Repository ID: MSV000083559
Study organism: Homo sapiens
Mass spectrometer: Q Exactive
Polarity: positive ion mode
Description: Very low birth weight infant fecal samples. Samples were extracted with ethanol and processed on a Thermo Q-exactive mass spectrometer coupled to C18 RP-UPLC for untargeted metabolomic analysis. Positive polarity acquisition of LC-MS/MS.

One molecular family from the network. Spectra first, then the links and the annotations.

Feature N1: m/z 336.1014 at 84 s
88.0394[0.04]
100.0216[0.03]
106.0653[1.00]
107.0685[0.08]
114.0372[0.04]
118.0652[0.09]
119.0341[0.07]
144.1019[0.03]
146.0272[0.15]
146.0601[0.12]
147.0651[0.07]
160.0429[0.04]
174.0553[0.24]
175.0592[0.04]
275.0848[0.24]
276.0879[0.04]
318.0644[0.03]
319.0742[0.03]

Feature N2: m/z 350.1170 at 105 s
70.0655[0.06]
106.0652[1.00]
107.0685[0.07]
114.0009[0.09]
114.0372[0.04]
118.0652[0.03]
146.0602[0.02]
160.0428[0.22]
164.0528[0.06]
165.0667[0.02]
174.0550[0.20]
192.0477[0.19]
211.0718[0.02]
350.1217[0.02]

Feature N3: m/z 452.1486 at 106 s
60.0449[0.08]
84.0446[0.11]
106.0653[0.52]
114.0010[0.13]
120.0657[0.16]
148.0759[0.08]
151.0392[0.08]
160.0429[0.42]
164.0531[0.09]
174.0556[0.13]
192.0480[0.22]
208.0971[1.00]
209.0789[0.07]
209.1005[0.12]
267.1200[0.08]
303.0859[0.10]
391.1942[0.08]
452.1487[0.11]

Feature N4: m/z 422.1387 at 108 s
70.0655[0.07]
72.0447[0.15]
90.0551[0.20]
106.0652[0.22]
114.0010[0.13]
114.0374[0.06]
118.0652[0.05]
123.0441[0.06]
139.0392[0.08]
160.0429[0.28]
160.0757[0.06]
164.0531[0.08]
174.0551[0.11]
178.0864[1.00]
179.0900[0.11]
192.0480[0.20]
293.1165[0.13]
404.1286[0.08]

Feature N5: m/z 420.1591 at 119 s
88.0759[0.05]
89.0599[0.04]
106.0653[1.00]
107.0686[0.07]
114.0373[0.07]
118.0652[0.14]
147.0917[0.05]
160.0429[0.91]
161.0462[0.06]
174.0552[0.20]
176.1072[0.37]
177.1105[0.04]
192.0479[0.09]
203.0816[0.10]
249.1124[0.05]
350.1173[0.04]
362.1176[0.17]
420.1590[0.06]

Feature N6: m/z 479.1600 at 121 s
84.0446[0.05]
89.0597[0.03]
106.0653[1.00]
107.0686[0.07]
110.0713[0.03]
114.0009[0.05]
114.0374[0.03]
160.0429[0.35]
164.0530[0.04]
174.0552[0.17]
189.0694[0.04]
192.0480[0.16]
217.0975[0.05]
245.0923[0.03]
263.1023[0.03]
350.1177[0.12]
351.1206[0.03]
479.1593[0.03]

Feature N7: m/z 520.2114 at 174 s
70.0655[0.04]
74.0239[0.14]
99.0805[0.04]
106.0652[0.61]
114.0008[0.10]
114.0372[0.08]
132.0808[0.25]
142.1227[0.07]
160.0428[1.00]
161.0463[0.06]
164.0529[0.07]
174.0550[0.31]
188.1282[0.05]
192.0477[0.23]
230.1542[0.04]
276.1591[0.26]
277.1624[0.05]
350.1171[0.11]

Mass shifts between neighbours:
N6 vs N2: delta m/z 129.0430, +C5H7NO3
N5 vs N2: delta m/z 70.0422, +C4H6O
N4 vs N2: delta m/z 72.0217, +C3H4O2
N2 vs N1: delta m/z 14.0155, +CH2
N3 vs N2: delta m/z 102.0316, +C4H6O3
N7 vs N5: delta m/z 100.0522, +C5H8O2

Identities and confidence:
N2: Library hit: Ampicillin; C16H19N3O4S; [M+H]+; CC1(C)SC2C(NC(=O)C(N)c3ccccc3)C(=O)N2C1C(=O)O. Class: Organoheterocyclic compounds / Lactams.
N6: The ion is C21H27N4O7S+. Class: Peptidomimetics.
N5: N2 +C4H6O, so C20H25N3O5S as [M+H]+; structure inferred from the neighbour only.
N4: Likely formula C19H23N3O6S ([M+H]+, ion C19H24N3O6S+). Class: Peptidomimetics. (p = 0.98)
N1: Likely formula C15H17N3O4S ([M+H]+, ion C15H18N3O4S+). (p = 0.78)
N3: Formula only (level 4): C20H25N3O7S, [M+H]+.
N7: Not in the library, but it fragments like a known compound (CCC(C)C(C)NC(C(=O)NC1C(=O)N2C1SC(C)(C)C2C(=O)O)c1ccccc1) offset by +86.0004 = +C3H2O3. (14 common, 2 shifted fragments) Likely C25H33N3O7S, observed as [M+H]+. The link is tentative.
